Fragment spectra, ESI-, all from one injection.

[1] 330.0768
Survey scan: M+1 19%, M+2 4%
strong (>30%): 74.025 [C2H4NO2-] 196.109 [C9H14N3O2-] 240.099 [C10H14N3O4- (loss of C2H2O2S)] 252.099 [C11H14N3O4- (loss of CH2O2S)]
medium (5-30%): 57.976 [CNS-] 58.996 [C2H3S-] 78.959 96.046 [C5H6NO-] 99.056 [C4H7N2O-] 100.004 [C3H2NO3-] 108.046 [C6H6NO-] 111.057 [C5H7N2O-] 113.036 [C4H5N2O2-] 114.056 [C5H8NO2-] 116.018 [C4H6NOS-] 125.036 [C5H5N2O2-] 143.047 [C5H7N2O3-] 155.047 [C6H7N2O3-] 160.007 [C5H6NO3S-] 165.067 [C8H9N2O2-] 170.034 208.110 [C10H14N3O2-] 209.057 [C9H9N2O4-] 243.045 [C9H11N2O4S- (loss of C3H5NO2)] 286.087 [C11H16N3O4S- (loss of CO2)]
weak (<5%): 70.030 [C3H4NO-] 72.009 [C2H2NO2-] 97.041 [C4H5N2O-]
What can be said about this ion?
Ion C12H16N3O6S-, likely [M-H]- of C12H17N3O6S; structure open. Class: Carboxylic acids and derivatives. Estimated probability 0.98. RT = 7.0 min Collision energy 77.

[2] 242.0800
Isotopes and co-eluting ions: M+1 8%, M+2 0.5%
strong (>30%): 78.959 [O3P-] 168.043 [C4H11NO4P- (loss of C3H6O2)] 242.080 [precursor]
medium (5-30%): 152.996 [C3H6O5P- (loss of C4H11NO)]
What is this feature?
Ion formula C7H17NO6P-; adduct and structure open. Estimated probability 1.00. RT = 7.0 min Collision energy 77.

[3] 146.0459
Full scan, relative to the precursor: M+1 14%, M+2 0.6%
strong (>30%): 102.056 [C4H8NO2- (loss of CO2)] 128.035 [C5H6NO3- (loss of H2O)] 146.046 [precursor]
What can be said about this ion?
Ion formula C5H8NO4-; adduct and structure open. Class: Carboxylic acids and derivatives. May be an in-source fragment. Estimated probability 1.00. RT = 7.1 min Collision energy 77.

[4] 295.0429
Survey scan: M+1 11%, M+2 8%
strong (>30%): 64.953 [HS2-] 74.007 [C2H4NS-] 151.985 [C3H6NO2S2-]
medium (5-30%): 71.991 [C2H2NS-] 86.025 [C3H4NO2-] 98.061 [C5H8NO-] 176.039 [C6H10NO3S-]
weak (<5%): 131.046 [C4H7N2O3-]
What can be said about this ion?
Ion C9H15N2O5S2-, likely [M-H]- of C9H16N2O5S2; structure open. Class: Carboxylic acids and derivatives. Estimated probability 0.99. RT = 6.9 min Collision energy 77.
Ranked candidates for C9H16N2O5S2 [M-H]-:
- CCC(=O)NC(CSSCC(N)C(=O)O)C(=O)O (in silico): 0.15
- CC(=O)COC(=O)C(N)CSSCC(N)C(=O)O: 0.06
- not listed: 0.79

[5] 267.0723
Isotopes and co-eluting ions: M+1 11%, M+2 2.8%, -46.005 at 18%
strong (>30%): 87.009 [C3H3O3-]
medium (5-30%): 129.019 [C5H5O4-] 169.012
Identity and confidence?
Ion formula C9H15O9-; adduct and structure open. Estimated probability 1.00. RT = 7.1 min Collision energy 77.

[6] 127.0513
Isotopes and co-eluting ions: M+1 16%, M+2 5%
strong (>30%): 41.999 [CNO- (loss of C4H7NO)] 127.051 [precursor]
medium (5-30%): 44.998 [CHO2- (loss of C4H6N2)] 59.014 [C2H3O2- (loss of C3H4N2)] 67.030 [C3H3N2- (loss of C2H4O2)] 82.030 [C4H4NO- (loss of CH3NO)] 84.046 [C4H6NO- (loss of HNCO)] 107.025 109.041 [C5H5N2O- (loss of H2O)]
weak (<5%): 99.056 [C4H7N2O- (loss of CO)]
What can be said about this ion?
Ion formula C5H7N2O2-; adduct and structure open. Estimated probability 0.99. RT = 6.8 min Collision energy 77.

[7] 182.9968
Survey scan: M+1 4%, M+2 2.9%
strong (>30%): 80.965 [HO3S-] 101.024 [C4H5O3- (loss of H2O3S)] 182.997 [precursor]
medium (5-30%): 68.996 79.957 112.986 120.997 [C3H5O3S- (loss of CH2O3)] 152.987 [C3H5O5S- (loss of CH2O)] 164.986 [C4H5O5S- (loss of H2O)]
What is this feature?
Ion formula C4H7O6S-; adduct and structure open. Estimated probability 1.00. RT = 6.9 min Collision energy 77.

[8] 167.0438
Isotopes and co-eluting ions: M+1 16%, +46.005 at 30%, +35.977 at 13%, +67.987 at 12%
strong (>30%): 150.017 [C5H5NNaO3- (loss of NH3)] 167.044 [precursor]
medium (5-30%): 41.999 [CNO-] 76.970 100.041 [C4H6NO2- (loss of CH2NNaO)] 127.051 [C5H7N2O2- (loss of HNaO)] 128.036 [C5H6NO3- (loss of H2NNa)] 148.973
weak (<5%): 82.030 [C4H4NO- (loss of CH4NNaO2)] 102.056 [C4H8NO2- (loss of CNNaO)]
Annotation?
Ion C5H8N2NaO3-, likely [M+Na-2H]- of C5H10N2O3; structure open. Class: Carboxylic acids and derivatives. This ion alone may not settle the call. Estimated probability 0.92. RT = 6.9 min Collision energy 77.

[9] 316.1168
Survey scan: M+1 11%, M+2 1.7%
strong (>30%): 59.014 [C2H3O2-] 78.959 [O3P-] 168.043 [C4H11NO4P-] 242.080 [C7H17NO6P- (loss of C3H6O2)]
medium (5-30%): 152.996 [C3H6O5P-]
Annotation?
Ion formula C10H23NO8P-; adduct and structure open. Class: Glycerophospholipids. Estimated probability 1.00. RT = 7.0 min Collision energy 77.

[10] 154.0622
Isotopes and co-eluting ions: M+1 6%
strong (>30%): 93.046 [C5H5N2- (loss of CH3NO2)] 154.062 [precursor]
medium (5-30%): 67.030 [C3H3N2- (loss of C3H5NO2)] 72.009 [C2H2NO2- (loss of C4H6N2)] 81.046 [C4H5N2- from *Cc1cnc[nH]1] 110.073 [C5H8N3- (loss of CO2)] 137.036 [C6H5N2O2- (loss of NH3)]
weak (<5%): 66.035 [C4H4N- (loss of C2H4N2O2)] 80.038 [C4H4N2-•] 108.057 [C5H6N3- (loss of CH2O2)] 109.041 [C5H5N2O- (loss of CH3NO)] 136.052 [C6H6N3O- (loss of H2O)]
Best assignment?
Level 2: histidine | C6H9N3O2 | [M-H]- | NC(Cc1cnc[nH]1)C(=O)O. Class: Organic acids and derivatives > Carboxylic acids and derivatives. RT = 7.1 min Collision energy 77.

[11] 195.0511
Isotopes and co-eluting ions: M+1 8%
strong (>30%): 75.009 [C2H3O3-] 129.020 [C5H5O4- (loss of CH6O3)] 195.051 [precursor]
medium (5-30%): 57.035 [C3H5O-] 59.014 [C2H3O2-] 71.014 [C3H3O2-] 72.993 [C2HO3-] 78.959 85.029 [C4H5O2-] 87.009 [C3H3O3-] 89.024 [C3H5O3-] 99.009 [C4H3O3- (loss of C2H8O4)] 159.030 [C6H7O5- (loss of 2 H2O)]
What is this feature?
Tentative: Gluconic acid (C6H12O7, [M-H]-), O=C(O)C(O)C(O)C(O)C(O)CO, or a close isomer. Compound class: Organic oxygen compounds / Organooxygen compounds. RT = 7.1 min Collision energy 77.

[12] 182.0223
strong (>30%): 78.959 [O3P-] 182.022 [precursor]
medium (5-30%): 62.964 120.970 [C2H2O4P- (loss of C2H7NO)] 138.980 [C2H4O5P- (loss of C2H5N)] 140.012 [C2H7NO4P- (loss of C2H2O)]
Annotation?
Ion C4H9NO5P-, likely [M-H]- of C4H10NO5P; structure open. Estimated probability 0.99. RT = 7.1 min Collision energy 77.
Ranked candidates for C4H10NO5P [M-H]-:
- 2-aminoethyl 2-oxoethyl hydrogen phosphate, NCCOP(=O)(O)OCC=O: 0.43
- CC(=O)OP(=O)(O)OCCN (in silico): 0.09
- not listed: 0.48

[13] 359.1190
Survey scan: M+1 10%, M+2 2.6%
strong (>30%): 179.056 [C6H11O6-]
medium (5-30%): 87.009 [C3H3O3-] 117.019 [C4H5O4-] 161.046 [C6H9O5-]
What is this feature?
Ion formula C12H23O12-; adduct and structure open. Class: Organooxygen compounds. Estimated probability 0.99. RT = 7.1 min Collision energy 77.

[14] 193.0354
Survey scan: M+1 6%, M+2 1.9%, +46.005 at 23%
strong (>30%): 59.014 [C2H3O2-] 71.014 [C3H3O2-] 72.993 [C2HO3-] 78.959 85.030 [C4H5O2-] 113.025 [C5H5O3- (loss of CH4O4)]
medium (5-30%): 44.998 [CHO2-] 52.026 55.019 [C3H3O-] 58.019 73.030 [C3H5O2-] 89.025 [C3H5O3-] 95.014 [C5H3O2- (loss of CH6O5)] 96.970 101.025 [C4H5O3- (loss of C2H4O4)] 103.004 [C3H3O4- (loss of C3H6O3)] 131.035 [C5H7O4- (loss of CH2O3)] 133.014 [C4H5O5- (loss of C2H4O2)] 174.901 193.036 [precursor]
What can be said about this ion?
Ion formula C6H9O7-; adduct and structure open. Class: Organooxygen compounds. Estimated probability 1.00. RT = 7.0 min Collision energy 77.

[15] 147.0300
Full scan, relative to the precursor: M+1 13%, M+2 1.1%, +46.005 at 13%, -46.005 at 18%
strong (>30%): 129.019 [C5H5O4- (loss of H2O)] 147.030 [precursor]
medium (5-30%): 57.035 [C3H5O- (loss of C2H2O4)] 61.988 85.029 [C4H5O2- (loss of CH2O3)] 101.024 [C4H5O3- (loss of CH2O2)] 103.040 [C4H7O3- (loss of CO2)]
Which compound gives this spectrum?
C5H8O5, seen as [M-H]-. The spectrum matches 2-Hydroxyglutaric acid, O=C(O)CCC(O)C(=O)O (MSI level 2). Could also be 3-Hydroxyglutaric acid (O=C(O)CC(O)CC(=O)O). RT = 7.0 min Collision energy 77.

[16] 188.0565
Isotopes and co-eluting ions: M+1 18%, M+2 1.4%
strong (>30%): 59.014 [C2H3O2- acetate or sugar cross-ring ion] 100.077 [C5H10NO- (loss of C2O4)] 102.056 [C4H8NO2- (loss of C3H2O3)] 128.035 [C5H6NO3- from *CC(N=C(C)O)C(=O)O] 144.067 [C6H10NO3- (loss of CO2)] 188.056 [precursor]
medium (5-30%): 58.030 [C2H4NO-] 61.988 100.041 [C4H6NO2- (loss of C3H4O3)] 126.056 [C6H8NO2- (loss of CH2O3)] 146.046 [C5H8NO4- (loss of C2H2O)] 170.046 [C7H8NO4- (loss of H2O)]
weak (<5%): 64.071 103.871
Annotation?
[M-H]- of N-acetyl-dl-glutamic acid (C7H11NO5); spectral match. O=C(O)CCC(N=C(C)O)C(=O)O. RT = 7.0 min Collision energy 77.

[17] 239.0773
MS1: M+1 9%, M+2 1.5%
strong (>30%): 59.014 [C2H3O2-] 179.056 [C6H11O6- (loss of C2H4O2)]
medium (5-30%): 87.009 [C3H3O3-] 161.046 [C6H9O5- (loss of C2H6O3)]
Identity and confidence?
Ion formula C8H15O8-; adduct and structure open. Class: Organooxygen compounds. Estimated probability 1.00. RT = 7.1 min Collision energy 77.

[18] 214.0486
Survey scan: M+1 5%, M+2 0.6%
strong (>30%): 78.959 [O3P-] 140.012 [C2H7NO4P- (loss of C3H6O2)] 214.049 [precursor]
medium (5-30%): 152.996 [C3H6O5P- (loss of C2H7NO)]
What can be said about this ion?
Ion formula C5H13NO6P-; adduct and structure open. Class: Glycerophospholipids. Estimated probability 1.00. RT = 7.1 min Collision energy 77.

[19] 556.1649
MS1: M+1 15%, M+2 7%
strong (>30%): 78.959 [O3P-] 140.012 [C2H7NO4P-] 214.049 [C5H13NO6P-]
medium (5-30%): 152.996 [C3H6O5P-]
Which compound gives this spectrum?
Precursor ion composition C17H35NO17P-; no structure assigned. RT = 7.1 min Collision energy 77.

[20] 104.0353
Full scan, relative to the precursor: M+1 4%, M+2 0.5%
strong (>30%): 72.009 [C2H2NO2- (loss of CH4O)] 74.025 [C2H4NO2- (loss of CH2O)] 104.035 [precursor]
medium (5-30%): 60.017
weak (<5%): 59.014 [C2H3O2- (loss of CH3NO)]
Identity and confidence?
Ion formula C3H6NO3-; adduct and structure open. Estimated probability 1.00. RT = 6.8 min Collision energy 77.

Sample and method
Organism or sample type: Mus musculus
Acquired on: Thermo orbitrap exploris 240
Material: differentiated brown adipocytes
Time: 24 h
Treatment: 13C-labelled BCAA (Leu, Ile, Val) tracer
Genotype: MBC knockout
Sample: chromatography: HILIC; ACQUITY UPLC BEH Amide (100 × 2.1mm, 1.7um); Cell
Title: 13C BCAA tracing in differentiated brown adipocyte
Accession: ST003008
